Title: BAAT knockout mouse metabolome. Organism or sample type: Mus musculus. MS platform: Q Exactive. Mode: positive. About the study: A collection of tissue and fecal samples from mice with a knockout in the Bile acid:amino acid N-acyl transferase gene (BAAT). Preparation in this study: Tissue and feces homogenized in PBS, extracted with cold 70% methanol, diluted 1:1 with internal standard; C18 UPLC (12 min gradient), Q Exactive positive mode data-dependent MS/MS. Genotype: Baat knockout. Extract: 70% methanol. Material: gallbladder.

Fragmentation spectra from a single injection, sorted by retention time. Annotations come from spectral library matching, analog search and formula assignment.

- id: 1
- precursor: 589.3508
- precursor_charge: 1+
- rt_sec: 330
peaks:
    95.0854|15 C7H11+
    126.0219|68 C2H8NO3S+
    159.1167|18
    185.1328|13 C14H17+
    236.0586|14 C8H14NO5S+
    319.2416|20
    411.2888|20
    500.2811|33 C29H42NO4S+
    518.2939|44 C29H44NO5S+
    536.3032|100 C29H46NO6S+
Call: C29H53N2O8S+; most likely C29H49NO8S as [M+NH4]+. No structure assigned. Class: Steroids and steroid derivatives. Estimated probability 0.96.

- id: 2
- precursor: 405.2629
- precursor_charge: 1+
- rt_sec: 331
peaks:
    81.0699|40 C6H9+
    93.0698|32 C7H9+
    95.0853|36 C7H11+
    105.0698|48 C8H9+
    119.0855|37 C9H11+
    159.1175|33
    351.2313|90 C24H31O2+
    369.2422|91 C24H33O3+
    387.2526|100 C24H35O4+
    405.2621|52 precursor
Call: The ion is C24H37O5+. Estimated probability 1.00.

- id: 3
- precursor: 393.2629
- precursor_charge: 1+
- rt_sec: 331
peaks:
    81.0698|12 C6H9+
    93.0697|12 C7H9+
    95.0855|16 C7H11+
    119.0857|12 C9H11+
    149.0231|13 C8H5O3+
    157.1009|12 C12H13+
    281.1882|12
    339.2304|33 C23H31O2+
    357.2379|15
    375.2514|100 C23H35O4+
Call: The ion is C23H37O5+. Estimated probability 1.00.

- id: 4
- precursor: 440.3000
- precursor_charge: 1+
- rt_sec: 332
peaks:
    143.0856|18 C11H11+
    145.1008|19
    159.1166|15
    171.1165|18 C13H15+
    253.1948|45
    271.2047|20
    351.2309|71 C24H31O2+
    369.2416|100 C24H33O3+
    387.2521|85 C24H35O4+
    405.2615|17
Call: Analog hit: 3-Dehydrocholic acid | CC(CCC(=O)O)C1CCC2C3C(O)CC4CC(=O)CCC4(C)C3CC(O)C12C | [M+NH4]+ | delta +15.9949 | +O. So [M+NH4]+ of C24H38O6. The scaffold is a hypothesis.

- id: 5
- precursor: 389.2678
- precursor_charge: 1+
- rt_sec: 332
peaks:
    81.0699|25 C6H9+
    95.0854|25 C7H11+
    105.0699|26 C8H9+
    107.0853|21 C8H11+
    119.0858|23 C9H11+
    145.1011|25
    159.1169|26
    353.2469|38 C24H33O2+
    371.2574|100 C24H35O3+
    389.2674|33 precursor
Call: The ion is C24H37O4+. Class: Steroids and steroid derivatives. Possibly formed in the source. Estimated probability 1.00.

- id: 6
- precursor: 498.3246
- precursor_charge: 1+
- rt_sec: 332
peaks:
    98.0600|48 C5H8NO+
    108.0477|100 C3H10NOS+
    209.1325|20 C16H17+
    319.2415|25 C24H31+
    337.2521|50 C24H33O+
    380.2941|75 C26H38NO+
    398.3044|28 C26H40NO2+
    444.2925|95 C27H42NO2S+
    462.3035|47 C27H44NO3S+
    480.3143|25 C27H46NO4S+
Call: The ion is C27H48NO5S+. Class: Steroids and steroid derivatives. Estimated probability 0.99.

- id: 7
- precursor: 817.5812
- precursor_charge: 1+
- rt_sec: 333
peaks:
    81.0698|23 C6H9+
    95.0856|13 C7H11+
    105.0701|15 C8H9+
    107.0856|15 C8H11+
    135.1170|13 C10H15+
    145.1011|13
    159.1174|21
    337.2510|18 C24H33O+
    355.2626|100 C24H35O2+
    373.2726|89 C24H37O3+
Call: The ion is C48H81O10+. Class: Steroids and steroid derivatives. Estimated probability 1.00.
Possible structures for C24H40O5 [2M+H]+ (probability): Muricholic acid, CC(CCC(=O)O)C1CCC2C3C(O)C(O)C4CC(O)CCC4(C)C3CCC12C, p=30% | something else, p=70%

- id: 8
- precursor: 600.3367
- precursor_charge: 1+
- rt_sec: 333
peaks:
    107.0855|7 C8H11+
    145.1015|7
    157.1006|6 C12H13+
    159.1172|9
    197.1322|6 C15H17+
    253.1946|7 C19H25+
    335.2358|11
    353.2472|42
    371.2572|100 C24H35O3+
    389.2655|13
Call: C30H50NO11+; most likely C30H46O11 as [M+NH4]+. No structure assigned. Class: Steroids and steroid derivatives. Estimated probability 0.97.

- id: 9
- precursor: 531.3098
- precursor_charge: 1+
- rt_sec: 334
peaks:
    105.0697|21 C8H9+
    119.0855|21 C9H11+
    126.0219|100 C2H8NO3S+
    157.1015|20 C12H13+
    253.1945|44 C19H25+
    271.2054|20 C19H27O+
    335.2364|34
    460.2493|63 C26H38NO4S+
    478.2565|59
    496.2709|32 C26H42NO6S+
Call: C26H47N2O7S+; most likely C26H43NO7S as [M+NH4]+. No structure assigned. Class: Steroids and steroid derivatives. Estimated probability 0.95.
Possible structures for C26H43NO7S [M+NH4]+ (probability): 7-oxo-taurodeoxycholate, CC(CCC(=O)NCCS(=O)(=O)O)C1CCC2C3C(=O)CC4CC(O)CCC4(C)C3CC(O)C12C, p=17% | CC(CCC(=O)NCCS(=O)(=O)O)C1CCC2C3C(=O)C(O)C4CC(O)CCC4(C)C3CCC12C (in silico), p=9% | something else, p=74%

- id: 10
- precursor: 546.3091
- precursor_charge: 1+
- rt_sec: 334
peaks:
    105.0699|12 C8H9+
    107.0857|13 C8H11+
    138.0217|29 C3H8NO3S+
    156.0324|71 C3H10NO4S+
    159.1161|13
    209.1324|26 C16H17+
    227.1436|14 C16H19O+
    319.2427|19 C24H31+
    337.2521|44 C24H33O+
    492.2781|100 C27H42NO5S+
Call: C27H48NO8S+; most likely C27H47NO8S as [M+H]+. No structure assigned. Class: Steroids and steroid derivatives. Estimated probability 0.96.
Possible structures for C27H47NO8S [M+H]+ (probability): CC(CCC(=O)NC(CO)CS(=O)(=O)O)C1CCC2C3C(O)CC4CC(O)CCC4(C)C3CC(O)C12C, p=45% | CC(CCC(=O)NCC(O)CS(=O)(=O)O)C1CCC2C3C(O)CC4CC(O)CCC4(C)C3CC(O)C12C (in silico), p=7% | something else, p=48%

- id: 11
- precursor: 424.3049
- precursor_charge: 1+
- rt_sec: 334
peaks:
    81.0699|17 C6H9+
    95.0856|14 C7H11+
    105.0699|15 C8H9+
    119.0852|15 C9H11+
    145.1010|14
    159.1166|16
    335.2359|15 C24H31O+
    353.2472|98 C24H33O2+
    371.2574|100 C24H35O3+
    389.2679|71
Call: [M+NH4]+ of C24H38O5. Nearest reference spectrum 3-Dehydrocholic acid, CC(CCC(=O)O)C1CCC2C3C(O)CC4CC(=O)CCC4(C)C3CC(O)C12C; the fit is partial, so an isomer is as likely. (Steroids and steroid derivatives)

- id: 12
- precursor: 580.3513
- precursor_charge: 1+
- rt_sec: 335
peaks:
    81.0699|43 C6H9+
    93.0702|23 C7H9+
    95.0855|37 C7H11+
    123.1168|48 C9H15+
    145.1018|22
    159.1169|25
    393.3156|49
    411.3276|100 C25H47O2S+
    429.3377|54 C25H49O3S+
    447.3567|36
Call: The ion is C28H54NO9S+. Class: Steroids and steroid derivatives. Estimated probability 0.92.

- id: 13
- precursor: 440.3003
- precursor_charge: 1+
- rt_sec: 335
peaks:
    119.0854|12 C9H11+
    171.1164|11 C13H15+
    183.1162|11 C14H15+
    195.1166|12
    209.1321|18
    333.2210|17
    351.2312|48 C24H31O2+
    369.2415|58 C24H33O3+
    387.2520|100 C24H35O4+
    440.2989|12 precursor
Call: Level 3: related to the [M+NH4]+ ion of 3-Dehydrocholic acid, CC(CCC(=O)O)C1CCC2C3C(O)CC4CC(=O)CCC4(C)C3CC(O)C12C, with +O (+15.9949 Da). Formula C24H38O6, [M+NH4]+. The link is tentative.

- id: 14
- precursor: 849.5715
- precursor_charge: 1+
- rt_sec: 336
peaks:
    81.0697|10 C6H9+
    95.0854|13 C7H11+
    105.0698|12 C8H9+
    107.0854|11 C8H11+
    145.1011|17
    157.1012|12 C12H13+
    159.1169|15
    353.2468|100 C24H33O2+
    371.2572|90 C24H35O3+
    389.2677|36 C24H37O4+
Call: The ion is C48H81O12+. Class: Steroids and steroid derivatives. Estimated probability 1.00.
Possible structures for C24H40O6 [2M+H]+ (probability): CC(CCC(=O)O)C1CCC2C3C(O)C(O)C4CC(O)CCC4(C)C3CC(O)C12C, p=30% | 1beta-Hydroxycholic acid, CC(CCC(=O)O)C1CCC2C3C(O)CC4CC(O)CC(O)C4(C)C3CC(O)C12C, p=7% | 2b-Hydroxycholate, CC(CCC(=O)O)C1CCC2C3C(O)CC4CC(O)C(O)CC4(C)C3CC(O)C12C, p=6% | CC(CCC(=O)O)C1CCC2C3C(O)CC4(O)CC(O)CCC4(C)C3CC(O)C12C, p=4% | something else, p=53%

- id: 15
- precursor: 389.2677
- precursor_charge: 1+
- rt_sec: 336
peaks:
    95.0854|17 C7H11+
    105.0697|20 C8H9+
    107.0855|17 C8H11+
    145.1011|24
    157.1011|17 C12H13+
    159.1167|20
    255.2103|16 C19H27+
    353.2467|100 C24H33O2+
    371.2571|74 C24H35O3+
    389.2676|22 precursor
Call: The ion is C24H37O4+. Class: Steroids and steroid derivatives. Possibly formed in the source. Estimated probability 1.00.

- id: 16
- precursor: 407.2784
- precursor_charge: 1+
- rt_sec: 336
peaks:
    105.0698|22 C8H9+
    107.0855|19 C8H11+
    119.0855|18 C9H11+
    145.1010|23
    147.1168|17 C11H15+
    159.1167|23
    255.2103|26 C19H27+
    353.2468|100 C24H33O2+
    371.2572|83 C24H35O3+
    389.2683|20 C24H37O4+
Call: The ion is C24H39O5+. Class: Steroids and steroid derivatives. Estimated probability 1.00.

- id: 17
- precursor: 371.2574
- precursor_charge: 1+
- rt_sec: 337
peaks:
    81.0698|9 C6H9+
    105.0699|11 C8H9+
    119.0854|9 C9H11+
    143.0857|9 C11H11+
    145.1011|9
    157.1010|9 C12H13+
    159.1168|12
    197.1322|9 C15H17+
    353.2469|83 C24H33O2+
    371.2571|100 precursor
Call: The ion is C24H35O3+. Class: Steroids and steroid derivatives. Possibly formed in the source. Estimated probability 1.00.

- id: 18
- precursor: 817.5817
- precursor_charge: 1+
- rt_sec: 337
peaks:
    81.0698|15 C6H9+
    93.0698|14 C7H9+
    95.0855|16 C7H11+
    107.0854|19 C8H11+
    121.1010|15
    133.1009|16
    167.1063|15 C10H15O2+
    255.2101|17 C19H27+
    355.2624|100 C24H35O2+
    373.2728|35 C24H37O3+
Call: The ion is C48H81O10+. Class: Steroids and steroid derivatives. Estimated probability 1.00.
Possible structures for C24H40O5 [2M+H]+ (probability): Muricholic acid, CC(CCC(=O)O)C1CCC2C3C(O)C(O)C4CC(O)CCC4(C)C3CCC12C, p=30% | 3a,4b,7a-trihydroxy-5b-cholanoic acid, CC(CCC(=O)O)C1CCC2C3C(O)CC4C(O)C(O)CCC4(C)C3CCC12C, p=3% | something else, p=67%

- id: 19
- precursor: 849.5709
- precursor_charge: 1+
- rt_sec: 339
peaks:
    105.0698|17 C8H9+
    145.1011|21
    159.1166|21
    253.1946|34 C19H25+
    255.2102|82 C19H27+
    283.2412|17 C21H31+
    353.2470|46 C24H33O2+
    371.2571|100 C24H35O3+
    389.2677|81 C24H37O4+
    407.2784|21 C24H39O5+
Call: The ion is C48H81O12+. Class: Steroids and steroid derivatives. Estimated probability 0.96.

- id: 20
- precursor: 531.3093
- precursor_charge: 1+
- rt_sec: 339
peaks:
    107.0854|31 C8H11+
    119.0853|27 C9H11+
    126.0219|89 C2H8NO3S+
    145.1009|32
    159.1166|31
    253.1940|29
    255.2102|100
    460.2456|36
    478.2610|87 C26H40NO5S+
    496.2719|66 C26H42NO6S+
Call: Level 3: related to the [M+NH4]+ ion of a known compound, CC(CCC(=O)O)C1CCC2C3C(O)CC4CC(NCCS(=O)(=O)O)CCC4(C)C3CCC12C, with +O -H2 (+13.9793 Da). So [M+NH4]+ of C26H43NO7S. Treat the relationship as a lead only.

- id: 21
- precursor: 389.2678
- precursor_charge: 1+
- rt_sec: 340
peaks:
    105.0697|29 C8H9+
    107.0854|26 C8H11+
    145.1010|28
    159.1165|27
    253.1947|43
    255.2104|98
    283.2420|24
    353.2466|73 C24H33O2+
    371.2573|100 C24H35O3+
    389.2674|23 precursor
Call: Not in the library, but it fragments like 9-acetyl-17-hydroxy-10,14-dimethyl-20-oxahexacyclo[11.9.0.0<2,10>.0<4,9>.0<14, 19>.0<19,21>]docosane (CC(=O)C12CCCCC1CC1C3CC4OC45CC(O)CCC5(C)C3CCC12C) offset by +1.9793 = +O -CH2. Ion C24H37O4+, neutral C24H36O4. The link is tentative. Co-elutes with 16, which gives this ion as a fragment: possibly formed in the source.

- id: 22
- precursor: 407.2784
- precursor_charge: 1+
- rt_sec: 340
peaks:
    93.0697|30 C7H9+
    95.0853|28 C7H11+
    105.0698|37 C8H9+
    145.1009|34
    159.1167|34
    253.1942|41
    255.2103|100 C19H27+
    353.2467|87 C24H33O2+
    371.2572|95 C24H35O3+
    389.2672|31 C24H37O4+
Call: The ion is C24H39O5+. Class: Steroids and steroid derivatives. Estimated probability 1.00.

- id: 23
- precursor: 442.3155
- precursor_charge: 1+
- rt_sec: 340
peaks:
    133.1011|16
    145.1006|23
    147.1165|20 C11H15+
    159.1161|25
    253.1945|37
    255.2104|92
    283.2413|22 C21H31+
    353.2464|55 C24H33O2+
    371.2565|100 C24H35O3+
    389.2679|44 C24H37O4+
Call: C24H44NO6+; most likely C24H40O6 as [M+NH4]+. No structure assigned. Class: Steroids and steroid derivatives. Estimated probability 0.96.
Possible structures for C24H40O6 [M+NH4]+ (probability): 1b,3a,7b-Trihydroxy-5b-cholanoic acid, CC12CCC3C(C(O)CC4CC(O)CC(O)C43C)C1CCC2C(O)CCCC(=O)O, p=5% | CC(CC(O)C(=O)O)C1CC(O)C2C3C(O)CC4CC(O)CCC4(C)C3CCC12C, p=4% | CC(C(O)CC(=O)O)C1CCC2C3C(O)CC4CC(O)CCC4(C)C3CC(O)C12C, p=3% | something else, p=88%

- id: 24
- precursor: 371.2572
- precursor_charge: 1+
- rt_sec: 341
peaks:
    81.0698|24 C6H9+
    95.0854|21 C7H11+
    105.0698|19 C8H9+
    145.1010|21
    157.1011|24 C12H13+
    159.1164|27
    253.1944|20 C19H25+
    255.2102|43 C19H27+
    353.2467|100 C24H33O2+
    371.2573|76 precursor
Call: The ion is C24H35O3+. Class: Steroids and steroid derivatives. Possibly formed in the source. Estimated probability 1.00.

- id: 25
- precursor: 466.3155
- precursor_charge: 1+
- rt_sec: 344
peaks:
    76.0392|24 C2H6NO2+
    85.0282|19
    95.0853|14 C7H11+
    157.1013|15 C12H13+
    209.1320|19 C16H17+
    319.2421|19 C24H31+
    337.2518|40 C24H33O+
    412.2841|100 C26H38NO3+
    430.2957|28 C26H40NO4+
    466.3170|21 precursor
Call: glycocholic acid, C26H43NO6, [M+H]+, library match (level 2). SMILES CC(CCC(=O)NCC(=O)O)C1CCC2C3C(O)CC4CC(O)CCC4(C)C3CC(O)C12C. Compound class: Lipids and lipid-like molecules > Steroids and steroid derivatives.

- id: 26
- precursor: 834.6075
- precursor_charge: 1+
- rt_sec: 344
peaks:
    81.0698|11 C6H9+
    107.0854|11 C8H11+
    133.1008|10
    147.1166|12 C11H15+
    159.1168|27
    161.1325|13 C12H17+
    337.2525|16 C24H33O+
    355.2625|83 C24H35O2+
    373.2728|100 C24H37O3+
    391.2836|20 C24H39O4+
Call: The ion is C48H84NO10+. Another ion of the same compound would help confirm this. Estimated probability 0.90.

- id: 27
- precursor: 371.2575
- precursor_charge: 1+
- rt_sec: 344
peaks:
    93.0697|15 C7H9+
    95.0855|15 C7H11+
    105.0699|17 C8H9+
    107.0855|16 C8H11+
    143.0853|15 C11H11+
    145.1012|19
    159.1167|22
    197.1325|16 C15H17+
    353.2467|90 C24H33O2+
    371.2571|100 precursor
Call: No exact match. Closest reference: Muricholic acid, CC(CCC(=O)O)C1CCC2C3C(O)C(O)C4CC(O)CCC4(C)C3CCC12C ([M+H-2H2O]+ 373.2737), shifted by -2.0157 (-H2). That gives C24H35O3+. The link is tentative. Possibly an in-source product of 23.

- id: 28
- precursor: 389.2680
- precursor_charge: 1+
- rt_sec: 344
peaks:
    93.0696|12 C7H9+
    95.0853|15 C7H11+
    105.0700|14 C8H9+
    107.0854|14 C8H11+
    143.0854|13 C11H11+
    145.1013|16
    157.1010|13 C12H13+
    335.2358|14 C24H31O+
    353.2468|100 C24H33O2+
    371.2575|75 C24H35O3+
Call: The ion is C24H37O4+. Class: Steroids and steroid derivatives. Estimated probability 1.00.

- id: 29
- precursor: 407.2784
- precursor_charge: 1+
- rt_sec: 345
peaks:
    81.0697|10 C6H9+
    95.0855|11 C7H11+
    105.0698|11 C8H9+
    143.0852|11 C11H11+
    145.1013|15
    157.1010|13 C12H13+
    159.1168|13
    335.2368|14 C24H31O+
    353.2467|100 C24H33O2+
    371.2572|92 C24H35O3+
Call: The ion is C24H39O5+. Class: Steroids and steroid derivatives. Estimated probability 1.00.

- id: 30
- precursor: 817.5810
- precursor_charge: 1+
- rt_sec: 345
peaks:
    81.0698|19 C6H9+
    95.0855|17 C7H11+
    119.0855|18 C9H11+
    133.1012|18
    147.1166|20 C11H15+
    159.1164|27
    161.1324|18 C12H17+
    337.2519|21 C24H33O+
    355.2628|100 C24H35O2+
    373.2729|75 C24H37O3+
Call: The ion is C48H81O10+. Class: Steroids and steroid derivatives. Estimated probability 1.00.
Possible structures for C24H40O5 [2M+H]+ (probability): Muricholic acid, CC(CCC(=O)O)C1CCC2C3C(O)C(O)C4CC(O)CCC4(C)C3CCC12C, p=30% | something else, p=70%

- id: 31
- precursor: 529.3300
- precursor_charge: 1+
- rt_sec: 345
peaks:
    124.0426|100 C3H10NO2S+
    209.1318|45
    227.1421|35 C16H19O+
    317.2257|38
    335.2362|84
    351.2296|20 C16H35N2O4S+
    458.2717|62 C27H40NO3S+
    476.2899|71
    494.2942|34 C27H44NO5S+
    512.2990|24
Call: C27H49N2O6S+; most likely C27H45NO6S as [M+NH4]+. No structure assigned. Class: Steroids and steroid derivatives. Estimated probability 0.96.
Possible structures for C27H45NO6S [M+NH4]+ (probability): CC(CCC(=O)NCCS(C)(=O)=O)C1CCC2C3C(=O)CC4CC(O)CCC4(C)C3CC(O)C12C (in silico), p=17% | something else, p=83%

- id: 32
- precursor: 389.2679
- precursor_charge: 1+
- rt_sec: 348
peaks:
    93.0698|18 C7H9+
    95.0854|24 C7H11+
    105.0698|20 C8H9+
    145.1010|22
    157.1010|20 C12H13+
    317.2256|24 C24H29+
    335.2363|64 C24H31O+
    353.2468|100 C24H33O2+
    371.2572|52 C24H35O3+
    389.2677|28 precursor
Call: The ion is C24H37O4+. Class: Steroids and steroid derivatives. Possibly formed in the source. Estimated probability 1.00.

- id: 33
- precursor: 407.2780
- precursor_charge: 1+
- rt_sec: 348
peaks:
    105.0698|15 C8H9+
    145.1011|18
    197.1323|18 C15H17+
    213.1634|17 C16H21+
    243.1375|34
    307.2415|31 C23H31+
    335.2362|23 C24H31O+
    353.2468|100 C24H33O2+
    371.2573|35 C24H35O3+
    389.2674|26 C24H37O4+
Call: Putatively 3-alpha-7-beta-12-keto (C24H38O5, [M+H]+): CC(CCC(=O)O)C1CCC2C3C(O)CC4CC(O)CCC4(C)C3CC(=O)C12C. Compound class: Steroids and steroid derivatives.

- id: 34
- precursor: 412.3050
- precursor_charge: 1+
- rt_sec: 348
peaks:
    105.0699|9 C8H9+
    119.0854|10 C9H11+
    145.1011|9
    159.1170|9
    171.1171|9 C13H15+
    213.1636|8 C16H21+
    281.2264|9 C21H29+
    323.2369|10 C23H31O+
    341.2470|100 C23H33O2+
    359.2572|51 C23H35O3+
Call: The ion is C23H42NO5+. Class: Steroids and steroid derivatives. Estimated probability 1.00.

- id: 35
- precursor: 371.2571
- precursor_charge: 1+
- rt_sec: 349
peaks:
    81.0698|12 C6H9+
    93.0698|16 C7H9+
    105.0698|14 C8H9+
    143.0856|11 C11H11+
    157.1011|14 C12H13+
    159.1167|12
    197.1321|12 C15H17+
    335.2361|39 C24H31O+
    353.2467|100 C24H33O2+
    371.2572|75 precursor
Call: The ion is C24H35O3+. Class: Steroids and steroid derivatives. Possibly formed in the source. Estimated probability 1.00.

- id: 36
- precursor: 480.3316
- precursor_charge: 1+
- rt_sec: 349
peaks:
    90.0549|47 C3H8NO2+
    119.0852|16 C9H11+
    126.0220|16
    209.1320|24 C16H17+
    213.1637|16 C16H21+
    227.1430|15 C16H19O+
    319.2409|24 C24H31+
    337.2521|49 C24H33O+
    426.2994|100 C27H40NO3+
    444.3097|25 C27H42NO4+
Call: The ion is C27H46NO6+. Class: Steroids and steroid derivatives. Estimated probability 1.00.

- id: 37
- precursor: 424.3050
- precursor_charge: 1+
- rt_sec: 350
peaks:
    105.0697|15 C8H9+
    145.1010|17
    197.1331|18 C15H17+
    243.1373|21
    307.2405|20
    335.2370|21 C24H31O+
    353.2467|100 C24H33O2+
    371.2569|39 C24H35O3+
    389.2677|51
    407.2781|27
Call: C24H38O5, [M+NH4]+: 3-Dehydrocholic acid or an isomer (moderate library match). CC(CCC(=O)O)C1CCC2C3C(O)CC4CC(=O)CCC4(C)C3CC(O)C12C. (Lipids and lipid-like molecules > Steroids and steroid derivatives)

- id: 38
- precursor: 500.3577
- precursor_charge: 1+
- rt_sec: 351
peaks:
    93.0697|12 C7H9+
    105.0699|15 C8H9+
    107.0854|16 C8H11+
    145.1013|16
    157.1007|12 C12H13+
    159.1168|12
    173.0808|11
    411.2882|24 C27H39O3+
    429.2993|100 C27H41O4+
    447.3099|51 C27H43O5+
Call: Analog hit: trihydroxycholestanoic acid | CC(CCCC(C)C1CCC2C3C(O)CC4CC(O)CCC4(C)C3CC(O)C12C)C(=O)O | [M+NH4]+ | delta +31.9898 | +O2. Ion C27H50NO7+, neutral C27H46O7. Probably two more oxygens; the site is not known. The scaffold is a hypothesis.
